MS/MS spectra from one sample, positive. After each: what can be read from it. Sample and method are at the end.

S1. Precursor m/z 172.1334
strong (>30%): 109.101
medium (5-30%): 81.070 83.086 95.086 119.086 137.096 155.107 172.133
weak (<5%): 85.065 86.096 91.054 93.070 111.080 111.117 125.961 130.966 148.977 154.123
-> Likely formula C9H14O2 ([M+NH4]+, ion C9H18NO2+). Confidence 0.83. RT = 4.1 min.
Peaks:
172.133 C9H18NO2+ precursor
155.107 C9H15O2+ (NH3 lost)
154.123 C9H16NO+ (H2O lost)
137.096 C9H13O+ (H2O + NH3 lost)
119.086 C9H11+ (2 H2O + NH3 lost)
111.080 C7H11O+ (C2H7NO lost)
109.101 C8H13+ (CH5NO2 lost)
95.086 C7H11+ (C2H7NO2 lost)
83.086 C6H11+ (C3H7NO2 lost)
81.070 C6H9+ (C3H9NO2 lost)

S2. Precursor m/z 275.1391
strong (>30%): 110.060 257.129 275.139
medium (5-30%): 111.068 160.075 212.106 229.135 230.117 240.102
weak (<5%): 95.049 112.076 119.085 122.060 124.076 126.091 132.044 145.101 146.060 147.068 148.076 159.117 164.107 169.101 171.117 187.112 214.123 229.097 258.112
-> Ion formula C15H19N2O3+; adduct and structure open. Confidence 1.00. RT = 4.1 min.
Peaks:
275.139 C15H19N2O3+ precursor
258.112 C15H16NO3+ (NH3 lost)
257.129 C15H17N2O2+ (H2O lost)
240.102 C15H14NO2+ (H2O + NH3 lost)
230.117 C14H16NO2+ (CH3NO lost)
212.106 C14H14NO+ (CH5NO2 lost)
160.075 C10H10NO+ (C5H9NO2 lost)
146.060 C9H8NO+ (C6H11NO2 lost)
110.060 C6H8NO+ (C9H11NO2 lost)

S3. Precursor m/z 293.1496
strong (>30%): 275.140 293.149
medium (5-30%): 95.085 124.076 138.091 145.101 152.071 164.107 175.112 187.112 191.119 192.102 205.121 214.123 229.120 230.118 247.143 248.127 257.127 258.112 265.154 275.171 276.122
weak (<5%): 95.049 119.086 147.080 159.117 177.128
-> Ion formula C15H21N2O4+; adduct and structure open. Confidence 0.99. RT = 4.2 min.
Peaks:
293.149 C15H21N2O4+ precursor
276.122 C15H18NO4+ (NH3 lost)
275.140 C15H19N2O3+ (H2O lost)
265.154 C14H21N2O3+ (CO lost)
258.112 C15H16NO3+ (H2O + NH3 lost)
248.127 C14H18NO3+ (CH3NO lost)
247.143 C14H19N2O2+ (CH2O2 lost)
230.118 C14H16NO2+ (CH5NO2 lost)
214.123 C14H16NO+ (CH5NO3 lost)
205.121 C13H17O2+ (C2H4N2O2 lost)
192.102 C11H14NO2+ (C4H7NO2 lost)
187.112 C13H15O+ (C2H6N2O3 lost)
177.128 C12H17O+ (C3H4N2O3 lost)
175.112 C12H15O+ (C3H6N2O3 lost)
164.107 C10H14NO+ (C5H7NO3 lost)
159.117 C12H15+ (C3H6N2O4 lost)
152.071 C8H10NO2+ (C7H11NO2 lost)
147.080 C10H11O+ (C5H10N2O3 lost)
145.101 C11H13+ (C4H8N2O4 lost)
138.091 C8H12NO+ (C7H9NO3 lost)
124.076 C7H10NO+ (C8H11NO3 lost)
119.086 C9H11+ (C6H10N2O4 lost)
95.085 C7H11+ (C8H10N2O4 lost)
95.049 C6H7O+ (C9H14N2O3 lost)
Structure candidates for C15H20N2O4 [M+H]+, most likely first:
Bripiodionen, CC(C)C1OC(=C2C(=O)C(CC(N)=O)N=C2O)C=CC1C, p=12%
Epiderstatin, CC1CC(C)C(O)=NC1=CC(=O)CC1CC(=O)N=C(O)C1, p=12%
CC1CC(C)C(O)=C(C(=N)CC2CC(=O)NC(=O)C2)C1=O, p=3%
not listed, p=73%

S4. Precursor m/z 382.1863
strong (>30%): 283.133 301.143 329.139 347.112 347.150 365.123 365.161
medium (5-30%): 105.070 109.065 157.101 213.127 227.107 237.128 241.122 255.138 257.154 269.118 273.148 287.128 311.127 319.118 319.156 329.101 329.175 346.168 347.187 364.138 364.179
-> Likely formula C19H24O7 ([M+NH4]+, ion C19H28NO7+). Confidence 0.94. RT = 4.2 min.
Peaks:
347.150 C19H23O6+ (H2O + NH3 lost)
329.139 C19H21O5+ (2 H2O + NH3 lost)
319.118 C17H19O6+ (C2H9NO lost)
311.127 C19H19O4+ (H9NO3 lost)
301.143 C18H21O4+ (CH7NO3 lost)
287.128 C17H19O4+ (C2H9NO3 lost)
283.133 C18H19O3+ (CH9NO4 lost)
273.148 C17H21O3+ (C2H7NO4 lost)
269.118 C17H17O3+ (C2H11NO4 lost)
257.154 C17H21O2+ (C2H7NO5 lost)
255.138 C17H19O2+ (C2H9NO5 lost)
241.122 C16H17O2+ (C3H11NO5 lost)
237.128 C17H17O+ (C2H11NO6 lost)
213.127 C15H17O+ (C4H11NO6 lost)
157.101 C12H13+
109.065 C7H9O+
105.070 C8H9+

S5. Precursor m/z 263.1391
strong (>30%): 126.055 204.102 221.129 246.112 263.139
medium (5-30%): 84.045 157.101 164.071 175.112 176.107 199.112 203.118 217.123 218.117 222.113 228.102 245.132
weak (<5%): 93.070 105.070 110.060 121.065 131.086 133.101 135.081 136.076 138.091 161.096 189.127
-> Ion formula C14H19N2O3+; adduct and structure open. Confidence 1.00. RT = 4.2 min.
Peaks:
263.139 C14H19N2O3+ precursor
246.112 C14H16NO3+ (NH3 lost)
228.102 C14H14NO2+ (H2O + NH3 lost)
222.113 C12H16NO3+ (C2H3N lost)
221.129 C12H17N2O2+ (C2H2O lost)
218.117 C13H16NO2+ (CH3NO lost)
204.102 C12H14NO2+ (C2H5NO lost)
203.118 C12H15N2O+ (C2H4O2 lost)
189.127 C13H17O+ (CH2N2O2 lost)
176.107 C11H14NO+ (C3H5NO2 lost)
175.112 C12H15O+ (C2H4N2O2 lost)
164.071 C9H10NO2+ (C5H9NO lost)
161.096 C11H13O+ (C3H6N2O2 lost)
157.101 C12H13+ (C2H6N2O3 lost)
138.091 C8H12NO+ (C6H7NO2 lost)
136.076 C8H10NO+ (C6H9NO2 lost)
135.081 C9H11O+ (C5H8N2O2 lost)
133.101 C10H13+ (C4H6N2O3 lost)
131.086 C10H11+ (C4H8N2O3 lost)
126.055 C6H8NO2+ (C8H11NO lost)
121.065 C8H9O+ (C6H10N2O2 lost)
110.060 C6H8NO+ (C8H11NO2 lost)
105.070 C8H9+ (C6H10N2O3 lost)
93.070 C7H9+ (C7H10N2O3 lost)
84.045 C4H6NO+ (C10H13NO2 lost)

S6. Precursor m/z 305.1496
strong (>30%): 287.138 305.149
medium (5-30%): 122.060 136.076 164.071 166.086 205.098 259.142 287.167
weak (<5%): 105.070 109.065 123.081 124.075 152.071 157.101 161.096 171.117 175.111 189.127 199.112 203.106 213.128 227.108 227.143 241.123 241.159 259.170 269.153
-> Ion formula C16H21N2O4+; adduct and structure open. Confidence 0.99. RT = 4.2 min.
Peaks:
305.149 C16H21N2O4+ precursor
287.138 C16H19N2O3+ (H2O lost)
227.108 C15H15O2+ (CH6N2O2 lost)
213.128 C15H17O+ (CH4N2O3 lost)
205.098 C11H13N2O2+ (C5H8O2 lost)
203.106 C13H15O2+ (C3H6N2O2 lost)
199.112 C14H15O+ (C2H6N2O3 lost)
189.127 C13H17O+ (C3H4N2O3 lost)
175.111 C12H15O+ (C4H6N2O3 lost)
171.117 C13H15+ (C3H6N2O4 lost)
166.086 C9H12NO2+ (C7H9NO2 lost)
164.071 C9H10NO2+ (C7H11NO2 lost)
161.096 C11H13O+ (C5H8N2O3 lost)
157.101 C12H13+ (C4H8N2O4 lost)
152.071 C8H10NO2+ (C8H11NO2 lost)
136.076 C8H10NO+ (C8H11NO3 lost)
124.075 C7H10NO+ (C9H11NO3 lost)
123.081 C8H11O+ (C8H10N2O3 lost)
122.060 C7H8NO+ (C9H13NO3 lost)
109.065 C7H9O+ (C9H12N2O3 lost)
105.070 C8H9+

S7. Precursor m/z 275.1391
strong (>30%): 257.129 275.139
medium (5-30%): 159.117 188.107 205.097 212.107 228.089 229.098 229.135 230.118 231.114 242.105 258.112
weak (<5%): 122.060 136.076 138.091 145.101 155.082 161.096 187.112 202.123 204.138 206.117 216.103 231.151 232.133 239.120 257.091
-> Ion formula C15H19N2O3+; adduct and structure open. Confidence 0.99. RT = 4.3 min.
Peaks:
275.139 C15H19N2O3+ precursor
258.112 C15H16NO3+ (NH3 lost)
257.129 C15H17N2O2+ (H2O lost)
242.105 C14H14N2O2+•
232.133 C14H18NO2+ (HNCO lost)
230.118 C14H16NO2+ (CH3NO lost)
229.098 C13H13N2O2+ (C2H6O lost)
228.089 C13H12N2O2+•
216.103 C13H14NO2+ (C2H5NO lost)
212.107 C14H14NO+ (CH5NO2 lost)
206.117 C12H16NO2+ (C3H3NO lost)
205.097 C11H13N2O2+ (C4H6O lost)
204.138 C13H18NO+ (C2HNO2 lost)
202.123 C13H16NO+ (C2H3NO2 lost)
188.107 C12H14NO+ (C3H5NO2 lost)
187.112 C13H15O+ (C2H4N2O2 lost)
161.096 C11H13O+ (C4H6N2O2 lost)
159.117 C12H15+ (C3H4N2O3 lost)
155.082 C7H11N2O2+ (C8H8O lost)
145.101 C11H13+ (C4H6N2O3 lost)
138.091 C8H12NO+ (C7H7NO2 lost)
136.076 C8H10NO+ (C7H9NO2 lost)
122.060 C7H8NO+ (C8H11NO2 lost)

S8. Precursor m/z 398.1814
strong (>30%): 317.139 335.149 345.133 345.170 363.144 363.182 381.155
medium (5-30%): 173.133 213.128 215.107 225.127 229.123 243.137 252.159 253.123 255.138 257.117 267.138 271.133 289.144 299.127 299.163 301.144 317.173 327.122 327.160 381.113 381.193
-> Likely formula C19H24O8 ([M+NH4]+, ion C19H28NO8+). Confidence 0.95. RT = 4.3 min.
Peaks:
381.155 C19H25O8+ (NH3 lost)
363.144 C19H23O7+ (H2O + NH3 lost)
345.133 C19H21O6+ (2 H2O + NH3 lost)
335.149 C18H23O6+ (CH5NO2 lost)
327.122 C19H19O5+ (H9NO3 lost)
317.139 C18H21O5+ (CH7NO3 lost)
301.144 C18H21O4+ (CH7NO4 lost)
299.127 C18H19O4+ (CH9NO4 lost)
289.144 C17H21O4+ (C2H7NO4 lost)
271.133 C17H19O3+ (C2H9NO5 lost)
267.138 C18H19O2+ (CH9NO6 lost)
257.117 C16H17O3+ (C3H11NO5 lost)
255.138 C17H19O2+ (C2H9NO6 lost)
253.123 C17H17O2+ (C2H11NO6 lost)
252.159 C14H22NO3+ (C5H6O5 lost)
243.137 C16H19O2+ (C3H9NO6 lost)
229.123 C15H17O2+ (C4H11NO6 lost)
225.127 C16H17O+ (C3H11NO7 lost)
215.107 C14H15O2+ (C5H13NO6 lost)
213.128 C15H17O+ (C4H11NO7 lost)
173.133 C13H17+

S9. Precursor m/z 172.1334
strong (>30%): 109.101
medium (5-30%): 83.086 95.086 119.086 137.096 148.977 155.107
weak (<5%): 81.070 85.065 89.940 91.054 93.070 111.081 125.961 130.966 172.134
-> Likely formula C9H14O2 ([M+NH4]+, ion C9H18NO2+). Confidence 0.83. RT = 4.3 min.
Peaks:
172.134 C9H18NO2+ precursor
155.107 C9H15O2+ (NH3 lost)
137.096 C9H13O+ (H2O + NH3 lost)
119.086 C9H11+ (2 H2O + NH3 lost)
109.101 C8H13+ (CH5NO2 lost)
95.086 C7H11+ (C2H7NO2 lost)
83.086 C6H11+ (C3H7NO2 lost)
81.070 C6H9+ (C3H9NO2 lost)

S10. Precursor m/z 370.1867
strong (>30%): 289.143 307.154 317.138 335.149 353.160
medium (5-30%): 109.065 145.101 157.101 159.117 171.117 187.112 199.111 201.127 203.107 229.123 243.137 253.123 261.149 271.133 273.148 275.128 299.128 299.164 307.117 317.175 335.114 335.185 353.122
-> Likely formula C18H24O7 ([M+NH4]+, ion C18H28NO7+). Confidence 0.98. RT = 4.4 min.
Peaks:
353.160 C18H25O7+ (NH3 lost)
335.149 C18H23O6+ (H2O + NH3 lost)
317.138 C18H21O5+ (2 H2O + NH3 lost)
307.154 C17H23O5+ (CH5NO2 lost)
307.117 C16H19O6+ (C2H9NO lost)
299.128 C18H19O4+ (H9NO3 lost)
289.143 C17H21O4+ (CH7NO3 lost)
275.128 C16H19O4+ (C2H9NO3 lost)
273.148 C17H21O3+ (CH7NO4 lost)
271.133 C17H19O3+ (CH9NO4 lost)
261.149 C16H21O3+ (C2H7NO4 lost)
253.123 C17H17O2+ (CH11NO5 lost)
243.137 C16H19O2+ (C2H9NO5 lost)
229.123 C15H17O2+ (C3H11NO5 lost)
203.107 C13H15O2+ (C5H13NO5 lost)
201.127 C14H17O+ (C4H11NO6 lost)
199.111 C14H15O+ (C4H13NO6 lost)
187.112 C13H15O+ (C5H13NO6 lost)
171.117 C13H15+ (C5H13NO7 lost)
159.117 C12H15+
157.101 C12H13+
145.101 C11H13+
109.065 C7H9O+

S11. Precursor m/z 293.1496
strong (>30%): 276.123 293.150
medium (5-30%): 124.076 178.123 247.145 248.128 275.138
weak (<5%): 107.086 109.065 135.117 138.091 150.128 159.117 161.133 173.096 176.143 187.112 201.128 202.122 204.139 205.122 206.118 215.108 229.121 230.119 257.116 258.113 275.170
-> Likely formula C15H20N2O4 ([M+H]+, ion C15H21N2O4+). Confidence 0.73. RT = 4.4 min.
Peaks:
293.150 C15H21N2O4+ precursor
276.123 C15H18NO4+ (NH3 lost)
275.138 C15H19N2O3+ (H2O lost)
258.113 C15H16NO3+ (H2O + NH3 lost)
248.128 C14H18NO3+ (CH3NO lost)
247.145 C14H19N2O2+ (CH2O2 lost)
230.119 C14H16NO2+ (CH5NO2 lost)
206.118 C12H16NO2+ (C3H5NO2 lost)
205.122 C13H17O2+ (C2H4N2O2 lost)
204.139 C13H18NO+ (C2H3NO3 lost)
202.122 C13H16NO+ (C2H5NO3 lost)
201.128 C14H17O+ (CH4N2O3 lost)
187.112 C13H15O+ (C2H6N2O3 lost)
178.123 C11H16NO+ (C4H5NO3 lost)
176.143 C12H18N+ (C3H3NO4 lost)
173.096 C12H13O+ (C3H8N2O3 lost)
161.133 C12H17+ (C3H4N2O4 lost)
159.117 C12H15+ (C3H6N2O4 lost)
150.128 C10H16N+ (C5H5NO4 lost)
138.091 C8H12NO+ (C7H9NO3 lost)
135.117 C10H15+ (C5H6N2O4 lost)
124.076 C7H10NO+ (C8H11NO3 lost)
109.065 C7H9O+ (C8H12N2O3 lost)
107.086 C8H11+ (C7H10N2O4 lost)
Structure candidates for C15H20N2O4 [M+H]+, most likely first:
Bripiodionen, CC(C)C1OC(=C2C(=O)C(CC(N)=O)N=C2O)C=CC1C, p=17%
Epiderstatin, CC1CC(C)C(O)=NC1=CC(=O)CC1CC(=O)N=C(O)C1, p=9%
not listed, p=74%

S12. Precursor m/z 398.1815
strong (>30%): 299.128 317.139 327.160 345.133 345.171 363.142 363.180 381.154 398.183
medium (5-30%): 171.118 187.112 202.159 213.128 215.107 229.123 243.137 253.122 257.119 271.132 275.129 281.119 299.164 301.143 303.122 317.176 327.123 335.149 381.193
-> Likely formula C19H24O8 ([M+NH4]+, ion C19H28NO8+). Confidence 0.96. RT = 4.4 min.
Peaks:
398.183 C19H28NO8+ precursor
381.154 C19H25O8+ (NH3 lost)
363.142 C19H23O7+ (H2O + NH3 lost)
345.133 C19H21O6+ (2 H2O + NH3 lost)
335.149 C18H23O6+ (CH5NO2 lost)
327.123 C19H19O5+ (H9NO3 lost)
317.139 C18H21O5+ (CH7NO3 lost)
303.122 C17H19O5+ (C2H9NO3 lost)
301.143 C18H21O4+ (CH7NO4 lost)
299.128 C18H19O4+ (CH9NO4 lost)
275.129 C16H19O4+ (C3H9NO4 lost)
271.132 C17H19O3+ (C2H9NO5 lost)
253.122 C17H17O2+ (C2H11NO6 lost)
243.137 C16H19O2+ (C3H9NO6 lost)
229.123 C15H17O2+ (C4H11NO6 lost)
215.107 C14H15O2+ (C5H13NO6 lost)
213.128 C15H17O+ (C4H11NO7 lost)
202.159 C14H20N+ (C5H8O8 lost)
187.112 C13H15O+
171.118 C13H15+

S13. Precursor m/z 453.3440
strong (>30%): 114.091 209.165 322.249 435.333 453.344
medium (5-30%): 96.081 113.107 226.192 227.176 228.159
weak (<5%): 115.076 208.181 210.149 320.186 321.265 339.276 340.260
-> Ion formula C24H45N4O4+; adduct and structure open. Class: Lactams. Confidence 0.99. RT = 4.4 min.
Peaks:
453.344 C24H45N4O4+ precursor
435.333 C24H43N4O3+ (H2O lost)
340.260 C18H34N3O3+ (C6H11NO lost)
339.276 C18H35N4O2+ (C6H10O2 lost)
322.249 C18H32N3O2+ (C6H13NO2 lost)
228.159 C12H22NO3+
227.176 C12H23N2O2+
226.192 C12H24N3O+
209.165 C12H21N2O+
114.091 C6H12NO+
113.107 C6H13N2+
96.081 C6H10N+

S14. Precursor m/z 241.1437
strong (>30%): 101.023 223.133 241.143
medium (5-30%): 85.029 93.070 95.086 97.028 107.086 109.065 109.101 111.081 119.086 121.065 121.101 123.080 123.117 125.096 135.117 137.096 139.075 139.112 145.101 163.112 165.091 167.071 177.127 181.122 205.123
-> Likely formula C13H20O4 ([M+H]+, ion C13H21O4+). Confidence 0.94. RT = 4.4 min.
Peaks:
241.143 C13H21O4+ precursor
223.133 C13H19O3+ (H2O lost)
205.123 C13H17O2+ (2 H2O lost)
181.122 C11H17O2+ (C2H4O2 lost)
177.127 C12H17O+ (CH2O2 + H2O lost)
167.071 C9H11O3+ (C4H10O lost)
165.091 C10H13O2+ (C3H8O2 lost)
163.112 C11H15O+ (C2H6O3 lost)
145.101 C11H13+ (C2H8O4 lost)
139.112 C9H15O+ (C4H6O3 lost)
139.075 C8H11O2+ (C5H10O2 lost)
137.096 C9H13O+ (C4H8O3 lost)
135.117 C10H15+ (C3H6O4 lost)
125.096 C8H13O+ (C5H8O3 lost)
123.117 C9H15+ (C4H6O4 lost)
123.080 C8H11O+ (C5H10O3 lost)
121.101 C9H13+ (C4H8O4 lost)
121.065 C8H9O+ (C5H12O3 lost)
119.086 C9H11+ (C4H10O4 lost)
111.081 C7H11O+ (C6H10O3 lost)
109.101 C8H13+ (C5H8O4 lost)
109.065 C7H9O+ (C6H12O3 lost)
107.086 C8H11+ (C5H10O4 lost)
101.023 C4H5O3+ (C9H16O lost)
97.028 C5H5O2+ (C8H16O2 lost)
95.086 C7H11+ (C6H10O4 lost)
93.070 C7H9+ (C6H12O4 lost)
85.029 C4H5O2+ (C9H16O2 lost)

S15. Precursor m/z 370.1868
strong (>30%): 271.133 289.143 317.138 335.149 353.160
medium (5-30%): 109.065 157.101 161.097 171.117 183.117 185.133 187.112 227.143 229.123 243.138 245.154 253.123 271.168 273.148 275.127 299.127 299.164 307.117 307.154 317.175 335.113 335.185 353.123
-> Likely formula C18H24O7 ([M+NH4]+, ion C18H28NO7+). Confidence 0.97. RT = 4.5 min.
Peaks:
353.160 C18H25O7+ (NH3 lost)
335.149 C18H23O6+ (H2O + NH3 lost)
317.138 C18H21O5+ (2 H2O + NH3 lost)
307.154 C17H23O5+ (CH5NO2 lost)
307.117 C16H19O6+ (C2H9NO lost)
299.127 C18H19O4+ (H9NO3 lost)
289.143 C17H21O4+ (CH7NO3 lost)
275.127 C16H19O4+ (C2H9NO3 lost)
273.148 C17H21O3+ (CH7NO4 lost)
271.133 C17H19O3+ (CH9NO4 lost)
253.123 C17H17O2+ (CH11NO5 lost)
245.154 C16H21O2+ (C2H7NO5 lost)
243.138 C16H19O2+ (C2H9NO5 lost)
229.123 C15H17O2+ (C3H11NO5 lost)
227.143 C16H19O+ (C2H9NO6 lost)
187.112 C13H15O+ (C5H13NO6 lost)
185.133 C14H17+ (C4H11NO7 lost)
183.117 C14H15+ (C4H13NO7 lost)
171.117 C13H15+ (C5H13NO7 lost)
161.097 C11H13O+
157.101 C12H13+
109.065 C7H9O+

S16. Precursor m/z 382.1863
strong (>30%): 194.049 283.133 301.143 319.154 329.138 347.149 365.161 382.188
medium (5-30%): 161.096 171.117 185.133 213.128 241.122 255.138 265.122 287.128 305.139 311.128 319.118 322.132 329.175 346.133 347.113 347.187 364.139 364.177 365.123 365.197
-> Likely formula C19H24O7 ([M+NH4]+, ion C19H28NO7+). Confidence 0.94. RT = 4.6 min.
Peaks:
382.188 C19H28NO7+ precursor
365.161 C19H25O7+ (NH3 lost)
364.177 C19H26NO6+ (H2O lost)
347.149 C19H23O6+ (H2O + NH3 lost)
329.138 C19H21O5+ (2 H2O + NH3 lost)
319.154 C18H23O5+ (CH5NO2 lost)
319.118 C17H19O6+ (C2H9NO lost)
311.128 C19H19O4+ (H9NO3 lost)
305.139 C17H21O5+ (C2H7NO2 lost)
301.143 C18H21O4+ (CH7NO3 lost)
287.128 C17H19O4+ (C2H9NO3 lost)
283.133 C18H19O3+ (CH9NO4 lost)
265.122 C18H17O2+ (CH11NO5 lost)
255.138 C17H19O2+ (C2H9NO5 lost)
241.122 C16H17O2+ (C3H11NO5 lost)
213.128 C15H17O+ (C4H11NO6 lost)
185.133 C14H17+ (C5H11NO7 lost)
171.117 C13H15+
161.096 C11H13O+

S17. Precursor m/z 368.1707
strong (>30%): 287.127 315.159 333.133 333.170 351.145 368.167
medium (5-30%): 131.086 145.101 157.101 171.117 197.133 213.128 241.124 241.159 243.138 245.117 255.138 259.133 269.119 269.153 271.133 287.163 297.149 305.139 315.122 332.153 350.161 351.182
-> Ion formula C18H26NO7+; adduct and structure open. Confidence 1.00. RT = 4.6 min.
Peaks:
368.167 C18H26NO7+ precursor
351.145 C18H23O7+ (NH3 lost)
350.161 C18H24NO6+ (H2O lost)
333.133 C18H21O6+ (H2O + NH3 lost)
315.122 C18H19O5+ (2 H2O + NH3 lost)
305.139 C17H21O5+ (CH5NO2 lost)
287.127 C17H19O4+ (CH7NO3 lost)
271.133 C17H19O3+ (CH7NO4 lost)
259.133 C16H19O3+ (C2H7NO4 lost)
255.138 C17H19O2+ (CH7NO5 lost)
245.117 C15H17O3+ (C3H9NO4 lost)
243.138 C16H19O2+ (C2H7NO5 lost)
241.159 C17H21O+ (CH5NO6 lost)
213.128 C15H17O+ (C3H9NO6 lost)
197.133 C15H17+ (C3H9NO7 lost)
171.117 C13H15+ (C5H11NO7 lost)
157.101 C12H13+
145.101 C11H13+
131.086 C10H11+

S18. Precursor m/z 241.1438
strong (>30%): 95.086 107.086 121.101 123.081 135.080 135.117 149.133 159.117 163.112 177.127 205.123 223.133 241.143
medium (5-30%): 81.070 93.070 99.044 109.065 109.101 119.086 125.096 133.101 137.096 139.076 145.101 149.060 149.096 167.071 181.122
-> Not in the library, but it fragments like 3-Butylidene-6,7-dihydroxy-4,5,6,7-tetrahydro-2-benzofuran-1(3H)-one (CCC=Cc1oc(O)c2c1CCC(O)C2O) offset by +16.0313 = +CH4. Formula C13H20O4, [M+H]+. The scaffold is a hypothesis. RT = 4.6 min.
Peaks:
241.143 C13H21O4+ precursor
223.133 C13H19O3+ (H2O lost)
205.123 C13H17O2+ (2 H2O lost)
181.122 C11H17O2+ (C2H4O2 lost)
177.127 C12H17O+ (CH2O2 + H2O lost)
163.112 C11H15O+ (C2H6O3 lost)
159.117 C12H15+ (CH6O4 lost)
149.133 C11H17+ (C2H4O4 lost)
149.096 C10H13O+ (C3H8O3 lost)
145.101 C11H13+ (C2H8O4 lost)
139.076 C8H11O2+ (C5H10O2 lost)
137.096 C9H13O+ (C4H8O3 lost)
135.117 C10H15+ (C3H6O4 lost)
135.080 C9H11O+ (C4H10O3 lost)
133.101 C10H13+ (C3H8O4 lost)
125.096 C8H13O+ (C5H8O3 lost)
123.081 C8H11O+ (C5H10O3 lost)
121.101 C9H13+ (C4H8O4 lost)
119.086 C9H11+ (C4H10O4 lost)
109.101 C8H13+ (C5H8O4 lost)
109.065 C7H9O+ (C6H12O3 lost)
107.086 C8H11+ (C5H10O4 lost)
95.086 C7H11+ (C6H10O4 lost)
93.070 C7H9+ (C6H12O4 lost)
81.070 C6H9+ (C7H12O4 lost)

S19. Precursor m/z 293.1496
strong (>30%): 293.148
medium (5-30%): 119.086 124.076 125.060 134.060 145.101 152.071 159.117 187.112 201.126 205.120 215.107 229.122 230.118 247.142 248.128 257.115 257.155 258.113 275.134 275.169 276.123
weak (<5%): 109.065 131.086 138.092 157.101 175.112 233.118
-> Likely formula C15H20N2O4 ([M+H]+, ion C15H21N2O4+). Confidence 0.84. RT = 4.6 min.
Peaks:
293.148 C15H21N2O4+ precursor
276.123 C15H18NO4+ (NH3 lost)
258.113 C15H16NO3+ (H2O + NH3 lost)
248.128 C14H18NO3+ (CH3NO lost)
233.118 C14H17O3+ (CH4N2O lost)
230.118 C14H16NO2+ (CH5NO2 lost)
215.107 C14H15O2+ (CH6N2O2 lost)
187.112 C13H15O+ (C2H6N2O3 lost)
175.112 C12H15O+ (C3H6N2O3 lost)
159.117 C12H15+ (C3H6N2O4 lost)
157.101 C12H13+ (C3H8N2O4 lost)
152.071 C8H10NO2+ (C7H11NO2 lost)
145.101 C11H13+ (C4H8N2O4 lost)
138.092 C8H12NO+ (C7H9NO3 lost)
134.060 C8H8NO+ (C7H13NO3 lost)
131.086 C10H11+ (C5H10N2O4 lost)
125.060 C7H9O2+ (C8H12N2O2 lost)
124.076 C7H10NO+ (C8H11NO3 lost)
119.086 C9H11+ (C6H10N2O4 lost)
109.065 C7H9O+ (C8H12N2O3 lost)
Structure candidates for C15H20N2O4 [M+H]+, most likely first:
Bripiodionen, CC(C)C1OC(=C2C(=O)C(CC(N)=O)N=C2O)C=CC1C, p=16%
not listed, p=84%

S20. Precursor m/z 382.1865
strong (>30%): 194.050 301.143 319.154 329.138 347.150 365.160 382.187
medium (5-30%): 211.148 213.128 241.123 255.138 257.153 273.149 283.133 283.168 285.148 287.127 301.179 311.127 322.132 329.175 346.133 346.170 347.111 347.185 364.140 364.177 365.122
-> Likely formula C19H24O7 ([M+NH4]+, ion C19H28NO7+). Confidence 0.94. RT = 4.7 min.
Peaks:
382.187 C19H28NO7+ precursor
365.160 C19H25O7+ (NH3 lost)
347.150 C19H23O6+ (H2O + NH3 lost)
329.138 C19H21O5+ (2 H2O + NH3 lost)
319.154 C18H23O5+ (CH5NO2 lost)
311.127 C19H19O4+ (H9NO3 lost)
301.143 C18H21O4+ (CH7NO3 lost)
287.127 C17H19O4+ (C2H9NO3 lost)
285.148 C18H21O3+ (CH7NO4 lost)
283.133 C18H19O3+ (CH9NO4 lost)
273.149 C17H21O3+ (C2H7NO4 lost)
257.153 C17H21O2+ (C2H7NO5 lost)
255.138 C17H19O2+ (C2H9NO5 lost)
241.123 C16H17O2+ (C3H11NO5 lost)
213.128 C15H17O+ (C4H11NO6 lost)
211.148 C16H19+ (C3H9NO7 lost)

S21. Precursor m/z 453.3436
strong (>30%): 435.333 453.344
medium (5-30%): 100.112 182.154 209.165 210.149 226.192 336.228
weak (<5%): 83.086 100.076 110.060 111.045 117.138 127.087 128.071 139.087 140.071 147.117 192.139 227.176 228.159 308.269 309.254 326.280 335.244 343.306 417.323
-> Ion formula C24H45N4O4+; adduct and structure open. Confidence 1.00. RT = 4.7 min.
Peaks:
453.344 C24H45N4O4+ precursor
435.333 C24H43N4O3+ (H2O lost)
417.323 C24H41N4O2+ (2 H2O lost)
336.228 C18H30N3O3+ (C6H15NO lost)
326.280 C18H36N3O2+ (C6H9NO2 lost)
228.159 C12H22NO3+
226.192 C12H24N3O+
210.149 C12H20NO2+
209.165 C12H21N2O+
182.154 C11H20NO+
139.087 C7H11N2O+
128.071 C6H10NO2+
127.087 C6H11N2O+
111.045 C6H7O2+
100.112 C6H14N+
83.086 C6H11+

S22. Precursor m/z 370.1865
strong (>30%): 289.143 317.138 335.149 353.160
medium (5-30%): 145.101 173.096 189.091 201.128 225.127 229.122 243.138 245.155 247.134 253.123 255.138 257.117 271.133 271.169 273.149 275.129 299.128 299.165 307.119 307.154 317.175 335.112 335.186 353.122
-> Likely formula C18H24O7 ([M+NH4]+, ion C18H28NO7+). Confidence 0.98. RT = 4.7 min.
Peaks:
353.160 C18H25O7+ (NH3 lost)
335.149 C18H23O6+ (H2O + NH3 lost)
317.138 C18H21O5+ (2 H2O + NH3 lost)
307.154 C17H23O5+ (CH5NO2 lost)
307.119 C16H19O6+ (C2H9NO lost)
299.128 C18H19O4+ (H9NO3 lost)
289.143 C17H21O4+ (CH7NO3 lost)
275.129 C16H19O4+ (C2H9NO3 lost)
273.149 C17H21O3+ (CH7NO4 lost)
271.133 C17H19O3+ (CH9NO4 lost)
257.117 C16H17O3+ (C2H11NO4 lost)
255.138 C17H19O2+ (CH9NO5 lost)
253.123 C17H17O2+ (CH11NO5 lost)
247.134 C15H19O3+ (C3H9NO4 lost)
245.155 C16H21O2+ (C2H7NO5 lost)
243.138 C16H19O2+ (C2H9NO5 lost)
229.122 C15H17O2+ (C3H11NO5 lost)
225.127 C16H17O+ (C2H11NO6 lost)
201.128 C14H17O+ (C4H11NO6 lost)
189.091 C12H13O2+ (C6H15NO5 lost)
173.096 C12H13O+ (C6H15NO6 lost)
145.101 C11H13+

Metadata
Source given for the study: environmental samples
Mass spectrometer: Q Exactive
Extract: solid phase extraction (PPL), methanol
Method: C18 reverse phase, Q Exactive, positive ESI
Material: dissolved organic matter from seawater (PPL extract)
Title: Lab ETNP 2017 and 2018
Tags: DOM, marine metabolomes
